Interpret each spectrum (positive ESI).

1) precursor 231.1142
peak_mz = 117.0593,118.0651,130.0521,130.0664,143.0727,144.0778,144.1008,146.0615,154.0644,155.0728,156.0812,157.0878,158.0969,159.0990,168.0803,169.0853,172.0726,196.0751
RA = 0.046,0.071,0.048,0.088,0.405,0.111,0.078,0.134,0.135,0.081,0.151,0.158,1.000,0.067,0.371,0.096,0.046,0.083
ion = -,C8H8N+,-,C9H8N+ indolylmethyl (quinolinium),-,-,-,C9H8NO+,C11H8N+,-,C11H10N+,-,C11H12N+,-,C12H10N+,-,-,C13H10NO+
ID: [M+H]+ of Tetrahydroharman-3-carboxylic acid (C13H14N2O2); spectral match. CC1NC(C(=O)O)Cc2c1[nH]c1ccccc21. Belongs to Alkaloids and derivatives / Harmala alkaloids. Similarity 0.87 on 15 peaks. tR 110 s.

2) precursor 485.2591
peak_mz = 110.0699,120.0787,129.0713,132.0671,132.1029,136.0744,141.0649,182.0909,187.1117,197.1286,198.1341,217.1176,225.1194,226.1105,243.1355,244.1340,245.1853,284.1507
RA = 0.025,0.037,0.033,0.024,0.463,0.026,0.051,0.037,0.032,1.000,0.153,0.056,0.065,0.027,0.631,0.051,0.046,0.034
ion = -,-,-,-,C6H14NO2+,-,C6H9N2O2+,-,-,C10H17N2O2+,-,C9H17N2O4+,C6H17N4O5+,-,C11H19N2O4+,C15H18NO2+,C12H25N2O3+,-
ID: Ion formula C22H37N4O8+; adduct and structure open. (p = 0.98). tR 150 s.

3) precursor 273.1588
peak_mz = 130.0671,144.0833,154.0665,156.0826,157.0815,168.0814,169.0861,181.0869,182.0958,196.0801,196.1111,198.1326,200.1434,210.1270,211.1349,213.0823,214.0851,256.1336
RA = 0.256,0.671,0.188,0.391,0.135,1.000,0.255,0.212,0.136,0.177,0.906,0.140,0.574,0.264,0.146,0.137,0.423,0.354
ion = -,-,C11H8N+,-,-,C12H10N+,-,-,C13H12N+,-,C14H14N+,-,C14H18N+,C15H16N+,-,-,C13H12NO2+,C16H18NO2+
ID: Likely formula C16H20N2O2 ([M+H]+, ion C16H21N2O2+). (p = 0.96). tR 196 s.
Ranked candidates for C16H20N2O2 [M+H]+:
  CC(C)CC1NC(C(=O)O)Cc2c1[nH]c1ccccc21: 25%
  CCCCC1NC(C(=O)O)Cc2c1[nH]c1ccccc21: 6%
  CC(C)=CCc1[nH]c2ccccc2c1CC(N)C(=O)O: 4%
  none of these: 65%

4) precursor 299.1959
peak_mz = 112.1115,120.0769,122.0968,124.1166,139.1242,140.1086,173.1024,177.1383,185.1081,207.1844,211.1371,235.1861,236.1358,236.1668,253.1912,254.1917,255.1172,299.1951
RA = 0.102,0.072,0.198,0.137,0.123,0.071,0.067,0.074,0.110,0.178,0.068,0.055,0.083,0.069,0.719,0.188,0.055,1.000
ion = C7H14N+,-,C8H12N+,-,C8H15N2+,C8H14NO+,-,C11H17N2+,C12H13N2+,C13H23N2+,-,-,-,C14H22NO2+,C14H25N2O2+,-,-,C15H27N2O4+ (precursor)
ID: Ion C15H27N2O4+; neutral C15H26N2O4, RDBE 4; structure open. tR 211 s.

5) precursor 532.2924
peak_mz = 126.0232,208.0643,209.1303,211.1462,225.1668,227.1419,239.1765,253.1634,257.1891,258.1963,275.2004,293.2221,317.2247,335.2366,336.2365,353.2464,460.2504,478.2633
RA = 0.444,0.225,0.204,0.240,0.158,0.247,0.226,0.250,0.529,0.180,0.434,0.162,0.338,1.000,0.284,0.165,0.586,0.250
ion = C2H8NO3S+,C7H14NO4S+,-,-,C14H25S+,C16H19O+,-,-,C18H25O+,-,C18H27O2+,-,C24H29+,C24H31O+,-,C24H33O2+,C26H38NO4S+,C26H40NO5S+
ID: Likely formula C26H45NO8S ([M+H]+, ion C26H46NO8S+). Likely class: Steroids and steroid derivatives. (p = 0.95). tR 212 s.
Ranked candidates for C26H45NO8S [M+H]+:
  CC(CCC(=O)NCCS(=O)(=O)O)C1CCC2(O)C3C(O)CC4CC(O)CC(O)C4(C)C3CCC12C: 4%
  CC(CCC(=O)NCCS(=O)(=O)O)C1CCC2C3C(O)C(O)C4CC(O)CCC4(C)C3CC(O)C12C (in silico): 3%
  CC(CCC(=O)NCCS(=O)(=O)O)C1CCC2C3C(O)CC4CC(O)CC(O)C4(C)C3CC(O)C12C (in silico): 3%
  none of these: 90%

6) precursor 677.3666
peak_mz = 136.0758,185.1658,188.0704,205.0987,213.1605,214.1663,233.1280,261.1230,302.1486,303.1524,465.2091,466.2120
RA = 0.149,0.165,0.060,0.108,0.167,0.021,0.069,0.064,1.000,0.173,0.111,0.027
ion = C8H10NO+,C10H21N2O+,C11H10NO2+,C11H13N2O2+,C11H21N2O2+,-,C13H17N2O2+,C14H17N2O3+,-,-,C20H29N6O7+,-
ID: Likely formula C36H48N6O7 ([M+H]+, ion C36H49N6O7+). Likely class: Polypeptides. (p = 0.97). tR 220 s.
Ranked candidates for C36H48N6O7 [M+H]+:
  CCC(C)C(N)C(=O)NC(C(=O)NC(Cc1ccc(O)cc1)C(=O)N1CCCC1C(=O)NC(Cc1c[nH]c2ccccc12)C(=O)O)C(C)C: 20%
  CCC(C)C(NC(=O)C(N)C(C)C)C(=O)NC(Cc1ccc(O)cc1)C(=O)N1CCCC1C(=O)NC(Cc1c[nH]c2ccccc12)C(=O)O (in silico): 13%
  none of these: 67%

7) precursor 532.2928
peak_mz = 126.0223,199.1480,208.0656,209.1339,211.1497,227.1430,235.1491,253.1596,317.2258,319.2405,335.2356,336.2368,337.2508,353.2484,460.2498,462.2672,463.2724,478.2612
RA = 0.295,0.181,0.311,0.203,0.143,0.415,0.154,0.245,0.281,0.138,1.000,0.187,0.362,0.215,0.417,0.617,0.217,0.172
ion = C2H8NO3S+,C15H19+,C7H14NO4S+,C16H17+,C16H19+,C16H19O+,C18H19+,C18H21O+,C24H29+,C24H31+,C24H31O+,-,C24H33O+,-,-,-,-,C26H40NO5S+
ID: Likely formula C26H45NO8S ([M+H]+, ion C26H46NO8S+). Likely class: Steroids and steroid derivatives. (p = 0.95). tR 229 s.
Ranked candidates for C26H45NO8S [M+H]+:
  CC(CCC(=O)NCCS(=O)(=O)O)C1CCC2(O)C3C(O)CC4CC(O)CC(O)C4(C)C3CCC12C: 4%
  CC(CCC(=O)NCCS(=O)(=O)O)C1CCC2C3C(O)C(O)C4CC(O)CCC4(C)C3CC(O)C12C (in silico): 3%
  CC(CCC(=O)NCCS(=O)(=O)O)C1CCC2C3C(O)CC4CC(O)CC(O)C4(C)C3CC(O)C12C (in silico): 3%
  none of these: 90%

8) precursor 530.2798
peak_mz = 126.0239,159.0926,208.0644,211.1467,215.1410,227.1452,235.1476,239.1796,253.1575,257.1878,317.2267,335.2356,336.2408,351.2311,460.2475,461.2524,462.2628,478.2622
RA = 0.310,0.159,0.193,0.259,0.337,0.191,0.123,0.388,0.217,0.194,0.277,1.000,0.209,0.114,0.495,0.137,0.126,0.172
ion = -,-,C7H14NO4S+,C16H19+,-,-,C18H19+,C18H23+,C18H21O+,-,C24H29+,C24H31O+,-,C24H31O2+,-,-,-,-
ID: Ion formula C26H44NO8S+; adduct and structure open. (p = 0.95). tR 234 s.

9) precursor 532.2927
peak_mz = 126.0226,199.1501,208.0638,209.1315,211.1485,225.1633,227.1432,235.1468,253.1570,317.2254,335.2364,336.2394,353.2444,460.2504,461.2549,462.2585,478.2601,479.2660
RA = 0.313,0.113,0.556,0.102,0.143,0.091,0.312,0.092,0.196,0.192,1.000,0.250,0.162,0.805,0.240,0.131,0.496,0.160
ion = C2H8NO3S+,-,C7H14NO4S+,C16H17+,C16H19+,C17H21+,C16H19O+,C18H19+,C18H21O+,C24H29+,C24H31O+,-,-,C26H38NO4S+,-,-,-,-
ID: Likely formula C26H45NO8S ([M+H]+, ion C26H46NO8S+). Likely class: Steroids and steroid derivatives. (p = 0.99). tR 238 s.
Ranked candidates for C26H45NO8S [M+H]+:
  CC(CCC(=O)NCCS(=O)(=O)O)C1CCC2(O)C3C(O)CC4CC(O)CC(O)C4(C)C3CCC12C: 4%
  CC(CCC(=O)NCCS(=O)(=O)O)C1CCC2C3C(O)C(O)C4CC(O)CCC4(C)C3CC(O)C12C (in silico): 3%
  CC(CCC(=O)NCCS(=O)(=O)O)C1CCC2C3C(O)CC4CC(O)CC(O)C4(C)C3CC(O)C12C (in silico): 3%
  none of these: 90%

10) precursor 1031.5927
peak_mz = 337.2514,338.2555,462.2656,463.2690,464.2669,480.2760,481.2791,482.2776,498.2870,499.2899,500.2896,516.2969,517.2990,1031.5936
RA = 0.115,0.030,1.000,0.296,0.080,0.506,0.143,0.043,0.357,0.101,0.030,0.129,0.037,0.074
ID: Ion formula C52H91N2O14S2+; adduct and structure open. Likely class: Steroids and steroid derivatives. (p = 1.00). tR 250 s.

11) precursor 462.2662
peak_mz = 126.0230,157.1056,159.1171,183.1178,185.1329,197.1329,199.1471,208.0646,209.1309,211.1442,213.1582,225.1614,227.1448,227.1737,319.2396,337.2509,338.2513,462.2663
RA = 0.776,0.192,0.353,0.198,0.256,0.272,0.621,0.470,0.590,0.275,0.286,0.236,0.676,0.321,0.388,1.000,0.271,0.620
ion = C2H8NO3S+,-,C12H15+,C14H15+,C14H17+,C15H17+,C15H19+,C7H14NO4S+,C16H17+,-,-,-,-,-,C24H31+,C24H33O+,-,C26H40NO4S+ (precursor)
ID: Level 3: related to the [M+H-2H2O]+ ion of Taurodeoxycholic acid, CC(CCC(=O)NCCS(=O)(=O)O)C1CCC2C3CCC4CC(O)CCC4(C)C3CC(O)C12C, with -H2 (-2.0157 Da). That gives C26H40NO4S+. The formula is firmer than the structure. tR 256 s.

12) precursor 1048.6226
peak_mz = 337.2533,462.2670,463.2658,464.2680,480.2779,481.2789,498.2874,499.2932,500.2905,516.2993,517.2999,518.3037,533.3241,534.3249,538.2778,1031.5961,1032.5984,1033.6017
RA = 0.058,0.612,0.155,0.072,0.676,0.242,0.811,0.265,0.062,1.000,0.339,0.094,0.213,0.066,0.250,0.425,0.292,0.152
ion = -,-,-,-,-,-,-,-,-,-,-,-,-,-,-,C52H91N2O14S2+,-,-
ID: Ion formula C52H94N3O14S2+; adduct and structure open. Another ion of the same compound would help confirm this. (p = 0.98). tR 258 s.

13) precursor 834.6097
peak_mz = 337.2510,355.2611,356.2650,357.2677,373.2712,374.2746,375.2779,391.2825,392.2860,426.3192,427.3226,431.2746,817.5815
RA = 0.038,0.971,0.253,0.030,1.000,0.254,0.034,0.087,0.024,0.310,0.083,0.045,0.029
ion = -,C24H35O2+,-,-,C24H37O3+,-,-,C24H39O4+,-,-,-,C33H35+,-
ID: Ion formula C48H84NO10+; adduct and structure open. Likely class: Steroids and steroid derivatives. (p = 0.97). tR 296 s.

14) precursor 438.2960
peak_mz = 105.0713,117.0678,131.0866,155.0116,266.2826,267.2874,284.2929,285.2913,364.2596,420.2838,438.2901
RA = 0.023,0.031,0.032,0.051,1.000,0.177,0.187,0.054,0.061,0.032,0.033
ion = -,-,-,-,C18H36N+,-,C18H38NO+,-,C18H39NO4P+,-,-
ID: [M+H]+ of C21H44NO6P. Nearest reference: LPE O-16:1; the fit is partial. The chain is known only by its carbons and double bonds. Class: ether lysophosphatidylethanolamine. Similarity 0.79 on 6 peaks. tR 362 s.

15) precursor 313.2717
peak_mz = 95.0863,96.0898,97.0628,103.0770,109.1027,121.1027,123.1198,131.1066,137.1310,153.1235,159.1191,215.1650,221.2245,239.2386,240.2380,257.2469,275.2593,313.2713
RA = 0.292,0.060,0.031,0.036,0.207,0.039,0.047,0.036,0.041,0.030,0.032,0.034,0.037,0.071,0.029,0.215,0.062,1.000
ion = C7H11+,-,-,C5H11O2+,C8H13+,C9H13+,-,C7H15O2+,-,-,-,C12H23O3+,-,C16H31O+,-,C16H33O2+,C16H35O3+,C19H37O3+ (precursor)
ID: Ion formula C19H37O3+; adduct and structure open. (p = 0.97). tR 425 s.

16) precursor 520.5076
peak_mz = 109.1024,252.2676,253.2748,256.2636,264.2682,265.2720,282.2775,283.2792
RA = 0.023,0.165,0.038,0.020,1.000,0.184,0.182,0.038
ion = -,C17H34N+,-,-,C18H34N+,-,C18H36NO+,-
ID: Cer 18:1;O2/16:0, C34H67NO3, [M+H-H2O]+; ceramide by its class-specific fragments. tR 562 s.

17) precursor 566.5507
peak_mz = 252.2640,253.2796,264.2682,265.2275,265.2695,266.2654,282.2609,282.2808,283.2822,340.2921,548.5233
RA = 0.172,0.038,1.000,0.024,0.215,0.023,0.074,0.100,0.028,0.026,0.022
ion = -,-,C18H34N+,-,-,-,-,C18H36NO+,-,-,-
ID: Fragments are those of a ceramide. Mass fits Cer 18:1;O2/18:0, C36H71NO3, as [M+H]+. tR 592 s.

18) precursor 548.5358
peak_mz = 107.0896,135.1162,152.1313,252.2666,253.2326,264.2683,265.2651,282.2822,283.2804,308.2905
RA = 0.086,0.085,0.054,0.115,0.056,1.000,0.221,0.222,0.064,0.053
ion = -,C10H15+,-,-,-,C18H34N+,-,C18H36NO+,-,-
ID: [M+H-H2O]+ of Cer 18:1;O2/18:0, C36H71NO3 (rule-based lipid annotation). tR 594 s.

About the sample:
Source given for the study: animalia
MS platform: maXis
Preparation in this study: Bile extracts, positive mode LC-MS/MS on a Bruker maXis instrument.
Material: bile
Method: positive mode LC-MS/MS, maXis
Study: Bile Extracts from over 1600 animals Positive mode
